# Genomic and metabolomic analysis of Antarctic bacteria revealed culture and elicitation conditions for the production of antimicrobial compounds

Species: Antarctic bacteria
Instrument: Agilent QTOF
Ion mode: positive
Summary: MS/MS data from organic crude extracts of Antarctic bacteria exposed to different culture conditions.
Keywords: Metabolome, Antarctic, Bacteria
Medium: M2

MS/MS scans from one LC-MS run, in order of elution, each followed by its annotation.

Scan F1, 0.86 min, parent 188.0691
51.022 ... 0.411 = C4H3+ | 52.019 ... 0.035 | 52.030 ... 0.025 | 53.037 ... 0.140 = C4H5+ | 55.015 ... 0.123 | 55.934 ... 0.094 | 63.021 ... 0.229 = C5H3+ | 64.024 ... 0.063 | 65.038 ... 0.422 = C5H5+ | 69.032 ... 0.038 | 75.023 ... 0.067 | 76.016 ... 0.118 | 77.038 ... 1.000 = C6H5+ | 78.042 ... 0.063 | 79.038 ... 0.022 | 89.037 ... 0.792 = C7H5+ (C4H5NO2 lost) | 90.045 ... 0.178 | 91.052 ... 0.121 | 92.051 ... 0.103 = C6H6N+ (C5H4O2 lost) | 98.014 ... 0.051 | 101.034 ... 0.024 | 102.045 ... 0.084 | 103.051 ... 0.108 | 104.049 ... 0.025 | 113.035 ... 0.047 | 115.052 ... 0.277 | 116.057 ... 0.122 | 117.059 ... 0.169 | 118.052 ... 0.073 | 128.046 ... 0.102 | 130.064 ... 0.036 | 133.075 ... 0.025 | 145.073 ... 0.054
Result: Ion formula C11H10NO2+; adduct and structure open. Confidence 1.00.

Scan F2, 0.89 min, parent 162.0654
51.022 ... 0.120 = C4H3+ | 52.018 ... 0.762 = C3H2N+ | 53.012 ... 0.211 = C2HN2+ | 53.040 ... 0.068 = C4H5+ | 54.034 ... 0.058 = C3H4N+ | 62.015 ... 0.027 | 63.022 ... 0.051 = C5H3+ (C3H5N3O lost) | 64.018 ... 1.000 = C4H2N+ (C4H6N2O lost) | 65.031 ... 0.028 | 66.022 ... 0.107 | 66.043 ... 0.116 | 67.028 ... 0.025 | 67.040 ... 0.184 | 69.044 ... 0.104 = C3H5N2+ (C5H3NO lost) | 70.972 ... 0.063 | 76.016 ... 0.095 | 77.019 ... 0.150 | 78.033 ... 0.187 = C5H4N+ (C3H4N2O lost) | 92.058 ... 0.080 | 93.041 ... 0.163 | 106.065 ... 0.026 | 118.041 ... 0.021
Result: Tentative composition C8H8N3O+. Confidence 0.61.
Possible structures for C8H7N3O [M+H]+ (probability): 1-([1,2,4]triazolo[1,5-a]pyridin-2-yl)ethanone, CC(=O)c1nc2ccccn2n1: 7%; 6-methylpyrazolo[1,5-a]pyrimidine-2-carbaldehyde, Cc1cnc2cc(C=O)nn2c1: 5%; 1-Acetyl-1H-benzotriazole, CC(=O)n1nnc2ccccc21: 4%; other: 84%

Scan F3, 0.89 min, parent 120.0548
51.010 ... 0.173 | 51.022 ... 0.188 = C4H3+ (C2H3N3 lost) | 52.018 ... 1.000 = C3H2N+ (C3H4N2 lost) | 53.011 ... 0.086 | 53.040 ... 0.035 | 53.935 ... 0.031 | 55.936 ... 0.075 | 68.980 ... 0.051
Result: Ion formula C6H6N3+; adduct and structure open. Confidence 1.00.

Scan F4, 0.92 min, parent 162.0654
50.014 ... 0.088 | 51.009 ... 0.100 | 51.023 ... 0.310 = C4H3+ | 52.018 ... 1.000 = C3H2N+ | 53.019 ... 0.064 | 53.037 ... 0.041 = C4H5+ | 63.021 ... 0.082 = C5H3+ (C3H5N3O lost) | 64.019 ... 0.326 = C4H2N+ (C4H6N2O lost) | 65.021 ... 0.044 | 66.021 ... 0.137 | 66.034 ... 0.094 = C4H4N+ (C4H4N2O lost) | 72.938 ... 0.021 | 75.020 ... 0.025 | 76.016 ... 0.153 | 77.038 ... 0.106 = C6H5+ (C2H3N3O lost) | 78.042 ... 0.095 | 79.035 ... 0.197 | 80.046 ... 0.035 | 89.038 ... 0.103 = C7H5+ (CH3N3O lost) | 104.050 ... 0.093 = C7H6N+ (CH2N2O lost) | 132.048 ... 0.103
Result: C8H8N3O+; most likely C8H7N3O as [M+H]+. No structure assigned. Confidence 0.93.

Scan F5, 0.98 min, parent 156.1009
50.013 ... 0.177 | 51.022 ... 1.000 = C4H3+ | 52.027 ... 0.071 | 55.017 ... 0.114 = C3H3O+ | 59.928 ... 0.022 | 63.022 ... 0.361 = C5H3+ (C3H11NO2 lost) | 65.039 ... 0.198 = C5H5+ (C3H9NO2 lost) | 67.048 ... 0.072 | 69.033 ... 0.123 = C4H5O+ (C4H9NO lost) | 74.011 ... 0.031 | 75.021 ... 0.104 | 76.015 ... 0.047 | 77.038 ... 0.302 = C6H5+ (C2H9NO2 lost) | 84.042 ... 0.022 | 89.034 ... 0.023 | 90.032 ... 0.063 = C6H4N+ (C2H10O2 lost) | 115.051 ... 0.230
Result: Ion formula C8H14NO2+; adduct and structure open. Confidence 0.95.

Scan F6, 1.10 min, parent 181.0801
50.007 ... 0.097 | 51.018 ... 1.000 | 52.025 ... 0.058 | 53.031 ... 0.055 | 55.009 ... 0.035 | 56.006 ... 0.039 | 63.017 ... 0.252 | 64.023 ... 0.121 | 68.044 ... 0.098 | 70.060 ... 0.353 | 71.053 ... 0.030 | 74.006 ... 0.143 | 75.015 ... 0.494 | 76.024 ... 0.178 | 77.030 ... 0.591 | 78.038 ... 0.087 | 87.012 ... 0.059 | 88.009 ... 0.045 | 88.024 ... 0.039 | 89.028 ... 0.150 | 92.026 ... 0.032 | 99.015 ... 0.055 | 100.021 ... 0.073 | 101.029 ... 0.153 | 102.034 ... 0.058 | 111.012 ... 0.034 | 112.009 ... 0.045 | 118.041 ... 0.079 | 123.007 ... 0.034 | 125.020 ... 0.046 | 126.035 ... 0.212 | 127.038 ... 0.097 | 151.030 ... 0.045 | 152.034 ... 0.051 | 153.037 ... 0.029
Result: Not annotated.

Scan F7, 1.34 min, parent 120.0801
50.001 ... 1.000 = C3N+ (C5H10 lost) | 51.009 ... 0.747 | 51.081 ... 0.020 | 52.996 ... 0.041 | 53.024 ... 0.035 | 61.995 ... 0.047 | 65.021 ... 0.172 | 66.023 ... 0.052 | 67.021 ... 0.084 | 77.017 ... 0.026 | 91.020 ... 0.031
Result: Ion formula C8H10N+; adduct and structure open. Confidence 0.99.

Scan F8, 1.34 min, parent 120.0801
50.001 ... 0.850 = C3N+ (C5H10 lost) | 51.009 ... 1.000 | 52.006 ... 0.045 | 58.949 ... 0.073 | 63.006 ... 0.185 | 65.021 ... 0.171 | 74.000 ... 0.088 | 77.017 ... 0.029 | 77.094 ... 0.021 | 91.029 ... 0.102 | 102.015 ... 0.043 | 118.033 ... 0.034
Result: Ion formula C8H10N+; adduct and structure open. Confidence 0.99.
